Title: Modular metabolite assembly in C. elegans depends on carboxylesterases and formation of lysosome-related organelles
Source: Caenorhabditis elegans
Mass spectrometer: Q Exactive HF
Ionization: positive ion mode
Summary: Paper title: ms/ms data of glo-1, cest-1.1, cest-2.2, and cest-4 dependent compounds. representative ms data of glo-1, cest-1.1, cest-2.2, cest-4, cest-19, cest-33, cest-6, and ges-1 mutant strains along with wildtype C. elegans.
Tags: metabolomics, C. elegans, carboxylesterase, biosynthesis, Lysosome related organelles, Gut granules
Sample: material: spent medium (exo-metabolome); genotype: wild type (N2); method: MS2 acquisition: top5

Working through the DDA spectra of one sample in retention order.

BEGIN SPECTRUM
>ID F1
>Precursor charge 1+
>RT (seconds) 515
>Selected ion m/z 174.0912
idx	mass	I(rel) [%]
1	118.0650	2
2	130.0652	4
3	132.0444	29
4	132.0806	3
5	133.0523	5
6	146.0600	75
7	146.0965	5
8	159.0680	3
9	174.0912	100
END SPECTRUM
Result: Ion formula C11H12NO+; adduct and structure open. Estimated probability 0.99.
Candidates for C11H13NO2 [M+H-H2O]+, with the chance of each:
  3-hydroxy-3-propyl-1H-indol-2-one, CCCC1(O)C(=O)Nc2ccccc21 8%
  3-(2-hydroxypropyl)-1H-indol-5-ol, CC(O)Cc1c[nH]c2ccc(O)cc12 4%
  other 88%
Peaks:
  130.0652: C9H8N+ (loss of C2H4O)
  132.0444: C8H6NO+ (loss of C3H6)
  146.0600: C9H8NO+ (loss of C2H4)
  146.0965: C10H12N+ (loss of CO)
  174.0912: C11H12NO+ (precursor)

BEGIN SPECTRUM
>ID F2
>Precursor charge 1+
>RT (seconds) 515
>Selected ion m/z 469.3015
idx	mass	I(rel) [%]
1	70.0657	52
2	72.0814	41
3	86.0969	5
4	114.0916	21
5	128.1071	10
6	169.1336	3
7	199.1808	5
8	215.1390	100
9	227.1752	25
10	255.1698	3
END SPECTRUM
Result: Ion formula C23H41N4O6+; adduct and structure open. Estimated probability 0.97.
Peaks:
  70.0657: C4H8N+
  72.0814: C4H10N+
  86.0969: C5H12N+
  114.0916: C6H12NO+
  128.1071: C7H14NO+
  199.1808: C11H23N2O+
  215.1390: C10H19N2O3+
  227.1752: C12H23N2O2+

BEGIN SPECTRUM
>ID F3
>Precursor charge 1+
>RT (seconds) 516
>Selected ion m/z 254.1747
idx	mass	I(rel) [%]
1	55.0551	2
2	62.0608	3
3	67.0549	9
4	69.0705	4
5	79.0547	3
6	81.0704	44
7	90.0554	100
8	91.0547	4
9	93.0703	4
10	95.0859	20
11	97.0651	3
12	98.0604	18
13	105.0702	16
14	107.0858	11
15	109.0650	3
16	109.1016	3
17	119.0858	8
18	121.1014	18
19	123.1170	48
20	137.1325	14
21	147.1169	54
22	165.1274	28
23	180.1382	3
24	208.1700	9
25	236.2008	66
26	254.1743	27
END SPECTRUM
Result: Ion formula C14H24NO3+; adduct and structure open. Estimated probability 0.99.
Peaks:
  67.0549: C5H7+
  69.0705: C5H9+
  81.0704: C6H9+
  90.0554: C3H8NO2+
  91.0547: C7H7+
  93.0703: C7H9+
  95.0859: C7H11+
  98.0604: C5H8NO+
  105.0702: C8H9+
  107.0858: C8H11+
  119.0858: C9H11+
  121.1014: C9H13+
  123.1170: C9H15+
  137.1325: C10H17+
  147.1169: C11H15+
  165.1274: C11H17O+ (loss of C3H7NO2)
  208.1700: C13H22NO+ (loss of CH2O2)
  254.1743: C14H24NO3+ (precursor)

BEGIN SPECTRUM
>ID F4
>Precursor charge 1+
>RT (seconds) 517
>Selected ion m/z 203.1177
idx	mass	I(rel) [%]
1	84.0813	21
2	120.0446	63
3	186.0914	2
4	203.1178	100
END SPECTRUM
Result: Ion formula C12H15N2O+; adduct and structure open. Estimated probability 0.99.
Peaks:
  84.0813: C5H10N+
  120.0446: C7H6NO+ (loss of C5H9N)
  203.1178: C12H15N2O+ (precursor)

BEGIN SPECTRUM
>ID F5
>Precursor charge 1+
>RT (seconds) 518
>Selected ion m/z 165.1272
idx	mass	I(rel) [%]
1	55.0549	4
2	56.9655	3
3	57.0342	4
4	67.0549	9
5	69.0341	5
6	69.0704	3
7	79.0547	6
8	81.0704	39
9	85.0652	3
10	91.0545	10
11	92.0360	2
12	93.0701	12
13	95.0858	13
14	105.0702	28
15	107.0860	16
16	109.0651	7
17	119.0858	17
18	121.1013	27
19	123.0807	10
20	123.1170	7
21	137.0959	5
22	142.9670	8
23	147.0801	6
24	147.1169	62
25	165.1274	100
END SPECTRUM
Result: Ion formula C11H17O+; adduct and structure open. Likely class: Organooxygen compounds. Estimated probability 1.00.
Peaks:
  55.0549: C4H7+
  57.0342: C3H5O+
  67.0549: C5H7+ (loss of C6H10O)
  69.0341: C4H5O+ (loss of C7H12)
  69.0704: C5H9+ (loss of C6H8O)
  79.0547: C6H7+ (loss of C5H10O)
  81.0704: C6H9+ (loss of C5H8O)
  85.0652: C5H9O+ (loss of C6H8)
  91.0545: C7H7+ (loss of C4H10O)
  93.0701: C7H9+ (loss of C4H8O)
  95.0858: C7H11+ (loss of C4H6O)
  105.0702: C8H9+ (loss of C3H8O)
  107.0860: C8H11+ (loss of C3H6O)
  109.0651: C7H9O+ (loss of C4H8)
  119.0858: C9H11+ (loss of C2H6O)
  121.1013: C9H13+ (loss of C2H4O)
  123.0807: C8H11O+ (loss of C3H6)
  123.1170: C9H15+ (loss of C2H2O)
  137.0959: C9H13O+ (loss of C2H4)
  147.1169: C11H15+ (loss of H2O)
  165.1274: C11H17O+ (precursor)

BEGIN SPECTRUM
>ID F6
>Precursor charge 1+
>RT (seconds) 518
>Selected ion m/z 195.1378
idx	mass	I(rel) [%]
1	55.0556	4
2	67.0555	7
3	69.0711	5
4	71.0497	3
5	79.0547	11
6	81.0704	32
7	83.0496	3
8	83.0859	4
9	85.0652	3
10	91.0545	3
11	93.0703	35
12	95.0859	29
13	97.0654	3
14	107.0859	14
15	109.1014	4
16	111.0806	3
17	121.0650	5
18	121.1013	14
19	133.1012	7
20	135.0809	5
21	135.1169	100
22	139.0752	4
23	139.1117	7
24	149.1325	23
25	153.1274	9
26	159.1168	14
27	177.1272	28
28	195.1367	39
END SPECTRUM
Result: Ion formula C12H19O2+; adduct and structure open. Estimated probability 1.00.
Peaks:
  79.0547: C6H7+
  81.0704: C6H9+
  83.0859: C6H11+
  93.0703: C7H9+
  95.0859: C7H11+
  107.0859: C8H11+ (loss of C4H8O2)
  109.1014: C8H13+ (loss of C4H6O2)
  121.0650: C8H9O+ (loss of C4H10O)
  121.1013: C9H13+ (loss of C3H6O2)
  133.1012: C10H13+ (loss of C2H6O2)
  135.0809: C9H11O+ (loss of C3H8O)
  135.1169: C10H15+ (loss of C2H4O2)
  139.1117: C9H15O+ (loss of C3H4O)
  149.1325: C11H17+ (loss of CH2O2)
  153.1274: C10H17O+ (loss of C2H2O)
  159.1168: C12H15+ (loss of 2 H2O)
  177.1272: C12H17O+ (loss of H2O)
  195.1367: C12H19O2+ (precursor)

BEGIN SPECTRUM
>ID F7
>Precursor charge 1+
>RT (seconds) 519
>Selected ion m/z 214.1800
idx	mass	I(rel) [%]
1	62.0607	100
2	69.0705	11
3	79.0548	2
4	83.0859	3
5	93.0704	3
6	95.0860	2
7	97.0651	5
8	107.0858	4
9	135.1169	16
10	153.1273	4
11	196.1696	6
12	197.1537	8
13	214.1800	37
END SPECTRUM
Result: Ion formula C12H24NO2+; adduct and structure open. Likely class: Organonitrogen compounds. Estimated probability 1.00.
Peaks:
  62.0607: C2H8NO+
  69.0705: C5H9+
  97.0651: C6H9O+
  107.0858: C8H11+
  135.1169: C10H15+ (loss of C2H9NO2)
  196.1696: C12H22NO+ (loss of H2O)
  197.1537: C12H21O2+ (loss of NH3)
  214.1800: C12H24NO2+ (precursor)

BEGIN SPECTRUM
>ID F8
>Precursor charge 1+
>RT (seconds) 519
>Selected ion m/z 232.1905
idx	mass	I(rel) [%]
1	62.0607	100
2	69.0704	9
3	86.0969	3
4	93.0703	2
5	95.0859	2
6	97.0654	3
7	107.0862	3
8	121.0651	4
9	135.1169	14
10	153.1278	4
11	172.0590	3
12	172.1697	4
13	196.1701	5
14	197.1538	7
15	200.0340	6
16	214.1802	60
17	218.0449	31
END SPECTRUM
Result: C12H26NO3+; most likely C12H25NO3 as [M+H]+. No structure assigned. Likely class: Organonitrogen compounds. Estimated probability 0.97.
Candidates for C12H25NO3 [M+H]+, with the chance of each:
  CCCCCCCC(O)CC(=O)NCCO (in silico) 17%
  other 83%
Peaks:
  62.0607: C2H8NO+
  69.0704: C5H9+
  135.1169: C10H15+ (loss of C2H11NO3)
  153.1278: C10H17O+ (loss of C2H9NO2)
  196.1701: C12H22NO+ (loss of 2 H2O)
  197.1538: C12H21O2+ (loss of H2O + NH3)
  214.1802: C12H24NO2+ (loss of H2O)

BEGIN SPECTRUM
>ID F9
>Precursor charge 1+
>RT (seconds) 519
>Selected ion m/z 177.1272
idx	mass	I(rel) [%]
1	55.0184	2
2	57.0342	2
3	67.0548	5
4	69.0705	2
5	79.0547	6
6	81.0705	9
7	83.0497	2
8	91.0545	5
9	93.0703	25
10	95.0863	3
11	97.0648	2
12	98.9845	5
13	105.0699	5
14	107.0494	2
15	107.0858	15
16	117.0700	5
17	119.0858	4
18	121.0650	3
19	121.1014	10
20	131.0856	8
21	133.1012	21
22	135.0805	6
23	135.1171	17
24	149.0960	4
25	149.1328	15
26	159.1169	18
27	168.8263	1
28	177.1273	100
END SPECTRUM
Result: Ion formula C12H17O+; adduct and structure open. Estimated probability 1.00. Possibly an in-source product of F6.
Peaks:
  55.0184: C3H3O+
  57.0342: C3H5O+
  67.0548: C5H7+
  69.0705: C5H9+
  79.0547: C6H7+ (loss of C6H10O)
  81.0705: C6H9+ (loss of C6H8O)
  83.0497: C5H7O+ (loss of C7H10)
  91.0545: C7H7+ (loss of C5H10O)
  93.0703: C7H9+ (loss of C5H8O)
  95.0863: C7H11+ (loss of C5H6O)
  97.0648: C6H9O+ (loss of C6H8)
  105.0699: C8H9+ (loss of C4H8O)
  107.0494: C7H7O+ (loss of C5H10)
  107.0858: C8H11+ (loss of C4H6O)
  117.0700: C9H9+ (loss of C3H8O)
  119.0858: C9H11+ (loss of C3H6O)
  121.0650: C8H9O+ (loss of C4H8)
  121.1014: C9H13+ (loss of C3H4O)
  131.0856: C10H11+ (loss of C2H6O)
  133.1012: C10H13+ (loss of C2H4O)
  135.0805: C9H11O+ (loss of C3H6)
  135.1171: C10H15+ (loss of C2H2O)
  149.0960: C10H13O+ (loss of C2H4)
  149.1328: C11H17+ (loss of CO)
  159.1169: C12H15+ (loss of H2O)
  177.1273: C12H17O+ (precursor)

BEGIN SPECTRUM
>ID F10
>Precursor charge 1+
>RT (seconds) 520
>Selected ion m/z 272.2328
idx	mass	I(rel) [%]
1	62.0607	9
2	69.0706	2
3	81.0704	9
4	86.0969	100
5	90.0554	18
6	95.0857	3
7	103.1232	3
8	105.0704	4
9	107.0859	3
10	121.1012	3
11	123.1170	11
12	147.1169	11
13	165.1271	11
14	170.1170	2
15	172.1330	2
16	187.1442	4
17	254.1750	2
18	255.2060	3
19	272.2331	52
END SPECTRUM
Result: Best formula C14H29N3O2 as [M+H]+; not identified further.
Peaks:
  62.0607: C2H8NO+
  81.0704: C6H9+
  86.0969: C5H12N+
  90.0554: C3H8NO2+
  105.0704: C8H9+
  123.1170: C9H15+
  147.1169: C11H15+
  165.1271: C11H17O+
  187.1442: C9H19N2O2+ (loss of C5H11N)
  272.2331: C14H30N3O2+ (precursor)

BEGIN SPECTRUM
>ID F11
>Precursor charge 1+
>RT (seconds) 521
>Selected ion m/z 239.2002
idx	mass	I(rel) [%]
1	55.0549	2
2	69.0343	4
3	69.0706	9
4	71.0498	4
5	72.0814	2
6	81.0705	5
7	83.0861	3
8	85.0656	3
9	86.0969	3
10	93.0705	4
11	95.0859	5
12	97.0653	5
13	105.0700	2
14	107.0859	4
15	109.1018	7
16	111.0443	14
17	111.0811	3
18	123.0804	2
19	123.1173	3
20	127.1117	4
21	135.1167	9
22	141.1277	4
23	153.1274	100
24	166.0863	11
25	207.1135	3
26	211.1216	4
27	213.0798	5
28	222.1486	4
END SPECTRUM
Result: Ion formula C15H27O2+; adduct and structure open. Estimated probability 0.99.
Peaks:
  69.0706: C5H9+
  71.0498: C4H7O+
  81.0705: C6H9+
  95.0859: C7H11+
  97.0653: C6H9O+
  107.0859: C8H11+
  109.1018: C8H13+
  111.0443: C6H7O2+
  135.1167: C10H15+
  141.1277: C9H17O+ (loss of C6H10O)
  153.1274: C10H17O+ (loss of C5H10O)

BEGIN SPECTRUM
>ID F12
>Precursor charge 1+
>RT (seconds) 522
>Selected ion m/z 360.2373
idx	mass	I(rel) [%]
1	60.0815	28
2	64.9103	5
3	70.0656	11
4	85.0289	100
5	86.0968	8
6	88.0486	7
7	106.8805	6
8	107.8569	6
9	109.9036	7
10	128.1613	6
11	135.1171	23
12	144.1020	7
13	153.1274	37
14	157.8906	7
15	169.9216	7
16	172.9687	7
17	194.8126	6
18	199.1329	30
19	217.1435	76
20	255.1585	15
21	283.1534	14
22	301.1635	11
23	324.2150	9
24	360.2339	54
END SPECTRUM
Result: acylcarnitine; CAR 11:1;O2; C18H33NO6; [M+H]+.
Peaks:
  60.0815: C3H10N+
  70.0656: C4H8N+
  85.0289: C4H5O2+
  86.0968: C5H12N+
  135.1171: C10H15+
  144.1020: C7H14NO2+
  153.1274: C10H17O+
  199.1329: C11H19O3+
  217.1435: C11H21O4+

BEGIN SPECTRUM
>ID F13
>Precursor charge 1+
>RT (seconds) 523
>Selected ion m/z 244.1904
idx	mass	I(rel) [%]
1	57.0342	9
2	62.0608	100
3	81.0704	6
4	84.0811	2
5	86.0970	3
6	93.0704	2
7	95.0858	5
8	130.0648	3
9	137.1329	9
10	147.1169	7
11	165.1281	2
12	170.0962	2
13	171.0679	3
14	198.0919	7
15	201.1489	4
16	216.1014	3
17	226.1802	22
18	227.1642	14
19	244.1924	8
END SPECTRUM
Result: C13H26NO3+; most likely C13H25NO3 as [M+H]+. No structure assigned. Likely class: Organonitrogen compounds. Estimated probability 0.95.
Candidates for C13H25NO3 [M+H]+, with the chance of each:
  CC(=O)CCCCCCCCC(=O)NCCO (in silico) 13%
  other 87%
Peaks:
  57.0342: C3H5O+
  62.0608: C2H8NO+
  81.0704: C6H9+
  95.0858: C7H11+
  137.1329: C10H17+
  147.1169: C11H15+ (loss of C2H11NO3)
  226.1802: C13H24NO2+ (loss of H2O)
  227.1642: C13H23O3+ (loss of NH3)
  244.1924: C13H26NO3+ (precursor)

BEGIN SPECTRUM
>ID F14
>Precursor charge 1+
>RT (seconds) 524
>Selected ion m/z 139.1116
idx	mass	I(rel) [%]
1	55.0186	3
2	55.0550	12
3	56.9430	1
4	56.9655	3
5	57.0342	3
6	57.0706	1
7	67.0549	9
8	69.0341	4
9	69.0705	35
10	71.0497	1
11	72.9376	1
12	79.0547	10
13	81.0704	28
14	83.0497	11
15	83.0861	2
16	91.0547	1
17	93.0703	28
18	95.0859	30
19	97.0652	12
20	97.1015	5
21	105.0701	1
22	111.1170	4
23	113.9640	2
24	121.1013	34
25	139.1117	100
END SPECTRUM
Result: Ion formula C9H15O+; adduct and structure open. Estimated probability 1.00.
Peaks:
  55.0186: C3H3O+ (loss of C6H12)
  55.0550: C4H7+ (loss of C5H8O)
  57.0342: C3H5O+ (loss of C6H10)
  67.0549: C5H7+ (loss of C4H8O)
  69.0341: C4H5O+ (loss of C5H10)
  69.0705: C5H9+ (loss of C4H6O)
  79.0547: C6H7+ (loss of C3H8O)
  81.0704: C6H9+ (loss of C3H6O)
  83.0497: C5H7O+ (loss of C4H8)
  83.0861: C6H11+ (loss of C3H4O)
  93.0703: C7H9+ (loss of C2H6O)
  95.0859: C7H11+ (loss of C2H4O)
  97.0652: C6H9O+ (loss of C3H6)
  97.1015: C7H13+ (loss of C2H2O)
  111.1170: C8H15+ (loss of CO)
  121.1013: C9H13+ (loss of H2O)
  139.1117: C9H15O+ (precursor)

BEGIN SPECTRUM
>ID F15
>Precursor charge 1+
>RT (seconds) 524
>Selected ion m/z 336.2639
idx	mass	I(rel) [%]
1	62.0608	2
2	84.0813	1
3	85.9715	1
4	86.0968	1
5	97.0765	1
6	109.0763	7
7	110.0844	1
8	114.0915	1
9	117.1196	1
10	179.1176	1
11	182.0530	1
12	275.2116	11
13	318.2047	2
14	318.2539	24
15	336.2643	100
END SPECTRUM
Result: Ion formula C19H34N3O2+; adduct and structure open. Estimated probability 0.93.
Peaks:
  62.0608: C2H8NO+
  86.0968: C5H12N+
  97.0765: C5H9N2+
  109.0763: C6H9N2+
  275.2116: C17H27N2O+ (loss of C2H7NO)
  318.2539: C19H32N3O+ (loss of H2O)
  336.2643: C19H34N3O2+ (precursor)

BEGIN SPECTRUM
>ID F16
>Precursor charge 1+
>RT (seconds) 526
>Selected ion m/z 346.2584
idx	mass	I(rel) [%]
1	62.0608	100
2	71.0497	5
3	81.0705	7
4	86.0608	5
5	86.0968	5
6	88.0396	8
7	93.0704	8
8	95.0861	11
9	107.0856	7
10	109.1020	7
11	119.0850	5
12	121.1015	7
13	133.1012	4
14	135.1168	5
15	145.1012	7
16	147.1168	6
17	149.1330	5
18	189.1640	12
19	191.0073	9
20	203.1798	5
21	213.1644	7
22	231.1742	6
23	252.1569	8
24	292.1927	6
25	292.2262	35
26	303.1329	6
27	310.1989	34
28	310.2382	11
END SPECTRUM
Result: C18H36NO5+; most likely C18H35NO5 as [M+H]+. No structure assigned. Estimated probability 0.96.
Peaks:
  62.0608: C2H8NO+
  71.0497: C4H7O+
  81.0705: C6H9+
  86.0608: C4H8NO+
  86.0968: C5H12N+
  88.0396: C3H6NO2+
  93.0704: C7H9+
  95.0861: C7H11+
  107.0856: C8H11+
  109.1020: C8H13+
  119.0850: C9H11+
  121.1015: C9H13+
  133.1012: C10H13+
  135.1168: C10H15+
  145.1012: C11H13+
  147.1168: C11H15+
  149.1330: C11H17+
  189.1640: C14H21+
  203.1798: C15H23+
  213.1644: C16H21+
  231.1742: C16H23O+
  310.2382: C18H32NO3+ (loss of 2 H2O)

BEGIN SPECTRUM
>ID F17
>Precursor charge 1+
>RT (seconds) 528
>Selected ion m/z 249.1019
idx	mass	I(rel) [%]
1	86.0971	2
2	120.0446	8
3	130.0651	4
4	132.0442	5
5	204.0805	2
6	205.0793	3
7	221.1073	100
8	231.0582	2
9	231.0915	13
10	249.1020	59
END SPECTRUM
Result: Level 4: C16H12N2O | [M+H]+.
Peaks:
  120.0446: C7H6NO+
  130.0651: C9H8N+
  132.0442: C8H6NO+
  221.1073: C15H13N2+ (loss of CO)
  231.0915: C16H11N2+ (loss of H2O)
  249.1020: C16H13N2O+ (precursor)

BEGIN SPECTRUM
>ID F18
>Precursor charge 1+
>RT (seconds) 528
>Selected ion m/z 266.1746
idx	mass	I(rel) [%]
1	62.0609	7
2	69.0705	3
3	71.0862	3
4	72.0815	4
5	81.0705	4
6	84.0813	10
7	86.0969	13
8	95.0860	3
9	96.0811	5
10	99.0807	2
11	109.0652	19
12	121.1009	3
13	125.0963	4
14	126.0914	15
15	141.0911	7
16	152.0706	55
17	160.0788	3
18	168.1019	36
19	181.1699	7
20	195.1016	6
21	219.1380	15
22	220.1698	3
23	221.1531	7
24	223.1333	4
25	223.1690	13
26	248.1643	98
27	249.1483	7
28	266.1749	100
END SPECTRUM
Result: C15H24NO3+; most likely C15H23NO3 as [M+H]+. No structure assigned. Estimated probability 0.94.
Peaks:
  62.0609: C2H8NO+
  84.0813: C5H10N+
  86.0969: C5H12N+
  96.0811: C6H10N+
  109.0652: C7H9O+
  125.0963: C8H13O+
  126.0914: C7H12NO+
  141.0911: C8H13O2+
  152.0706: C8H10NO2+
  168.1019: C9H14NO2+ (loss of C6H10O)
  195.1016: C11H15O3+ (loss of C4H9N)
  219.1380: C14H19O2+ (loss of CH5NO)
  223.1333: C13H19O3+ (loss of C2H5N)
  223.1690: C14H23O2+ (loss of HNCO)
  248.1643: C15H22NO2+ (loss of H2O)
  249.1483: C15H21O3+ (loss of NH3)
  266.1749: C15H24NO3+ (precursor)

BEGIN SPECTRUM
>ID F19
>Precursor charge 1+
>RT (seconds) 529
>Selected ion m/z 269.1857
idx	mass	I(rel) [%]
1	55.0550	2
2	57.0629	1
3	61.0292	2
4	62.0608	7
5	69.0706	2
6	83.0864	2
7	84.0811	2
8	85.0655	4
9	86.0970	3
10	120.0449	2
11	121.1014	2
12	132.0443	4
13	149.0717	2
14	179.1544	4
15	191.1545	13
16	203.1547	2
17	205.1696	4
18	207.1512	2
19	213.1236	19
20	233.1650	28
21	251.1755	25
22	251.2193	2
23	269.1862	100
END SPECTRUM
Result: C14H25N2O3+; most likely C14H24N2O3 as [M+H]+. No structure assigned. Likely class: Diazines. Estimated probability 0.85.
Peaks:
  55.0550: C4H7+
  61.0292: C2H5O2+
  62.0608: C2H8NO+
  69.0706: C5H9+
  83.0864: C6H11+
  84.0811: C5H10N+
  85.0655: C5H9O+
  86.0970: C5H12N+
  120.0449: C7H6NO+
  121.1014: C9H13+
  132.0443: C8H6NO+
  179.1544: C11H19N2+ (loss of C3H6O3)
  191.1545: C12H19N2+ (loss of C2H6O3)
  203.1547: C13H19N2+ (loss of CH6O3)
  205.1696: C13H21N2+ (loss of CH2O2 + H2O)
  213.1236: C10H17N2O3+ (loss of C4H8)
  233.1650: C14H21N2O+ (loss of 2 H2O)
  251.1755: C14H23N2O2+ (loss of H2O)
  269.1862: C14H25N2O3+ (precursor)

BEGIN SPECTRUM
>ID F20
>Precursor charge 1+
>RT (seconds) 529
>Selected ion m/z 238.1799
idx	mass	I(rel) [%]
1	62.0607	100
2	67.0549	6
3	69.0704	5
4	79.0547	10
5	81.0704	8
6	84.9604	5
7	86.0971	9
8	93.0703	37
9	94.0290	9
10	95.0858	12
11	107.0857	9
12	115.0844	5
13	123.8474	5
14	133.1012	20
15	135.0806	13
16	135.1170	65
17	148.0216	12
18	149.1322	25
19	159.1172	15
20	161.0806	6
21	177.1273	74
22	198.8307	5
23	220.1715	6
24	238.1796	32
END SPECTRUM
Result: N-acylethanolamine; NAE 12:3; C14H23NO2; [M+H]+. Double-bond position and branching are not determined.
Peaks:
  62.0607: C2H8NO+
  67.0549: C5H7+
  69.0704: C5H9+
  79.0547: C6H7+
  81.0704: C6H9+
  93.0703: C7H9+
  94.0290: C5H4NO+
  95.0858: C7H11+
  107.0857: C8H11+
  133.1012: C10H13+
  135.0806: C9H11O+
  135.1170: C10H15+
  149.1322: C11H17+ (loss of C3H7NO2)
  159.1172: C12H15+ (loss of C2H9NO2)
  177.1273: C12H17O+ (loss of C2H7NO)
  238.1796: C14H24NO2+ (precursor)

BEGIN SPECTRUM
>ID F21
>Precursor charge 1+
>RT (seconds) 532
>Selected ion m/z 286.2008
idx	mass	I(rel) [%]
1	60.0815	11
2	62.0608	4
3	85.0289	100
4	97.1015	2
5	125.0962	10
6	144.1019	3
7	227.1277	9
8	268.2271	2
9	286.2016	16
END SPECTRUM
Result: Ion formula C15H28NO4+; adduct and structure open. Likely class: Fatty Acyls. Estimated probability 1.00.
Peaks:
  60.0815: C3H10N+
  62.0608: C2H8NO+
  85.0289: C4H5O2+
  125.0962: C8H13O+
  227.1277: C12H19O4+ (loss of C3H9N)
  286.2016: C15H28NO4+ (precursor)

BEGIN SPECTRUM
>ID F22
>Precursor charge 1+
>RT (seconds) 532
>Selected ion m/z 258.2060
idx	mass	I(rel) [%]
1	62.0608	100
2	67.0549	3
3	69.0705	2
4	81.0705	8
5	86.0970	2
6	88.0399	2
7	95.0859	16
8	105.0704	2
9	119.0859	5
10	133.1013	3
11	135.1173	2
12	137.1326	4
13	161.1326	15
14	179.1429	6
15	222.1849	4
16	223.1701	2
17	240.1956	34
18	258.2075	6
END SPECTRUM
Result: C14H28NO3+; most likely C14H27NO3 as [M+H]+. No structure assigned. Estimated probability 0.95.
Candidates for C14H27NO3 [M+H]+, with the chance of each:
  CCC(=O)CCCCCCCCC(=O)NCCO (in silico) 15%
  CC(=O)CCCCCCCCCC(=O)NCCO (in silico) 4%
  other 81%
Peaks:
  62.0608: C2H8NO+
  81.0705: C6H9+
  95.0859: C7H11+
  119.0859: C9H11+
  161.1326: C12H17+ (loss of C2H11NO3)
  179.1429: C12H19O+ (loss of C2H9NO2)
  240.1956: C14H26NO2+ (loss of H2O)
  258.2075: C14H28NO3+ (precursor)
